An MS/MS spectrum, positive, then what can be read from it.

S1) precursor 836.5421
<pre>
149.0225 (4) C8H5O3+
184.0756 (3)
185.0763 (1)
203.1207 (2)
217.1411 (1)
275.2006 (1)
279.1011 (1)
279.1612 (3)
301.1334 (1)
341.3065 (2)
398.2657 (1)
409.2751 (6) C27H37O3+
409.2970 (1)
426.2826 (2)
426.3075 (7)
467.3176 (7) C30H43O4+
484.2783 (3)
484.3480 (17)
484.4353 (2)
508.3022 (1)
651.5366 (100)
695.4716 (1)
695.4922 (3)
836.5464 (87) precursor
</pre>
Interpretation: Fragments are those of a phosphatidylserine. Mass fits PS 40:6, C46H78NO10P, as [M+H]+. tR 9 s.

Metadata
Organism: Mus musculus
Sample metadata: material: retinal tissue; time: 1 year old; genotype: wild type
Dataset: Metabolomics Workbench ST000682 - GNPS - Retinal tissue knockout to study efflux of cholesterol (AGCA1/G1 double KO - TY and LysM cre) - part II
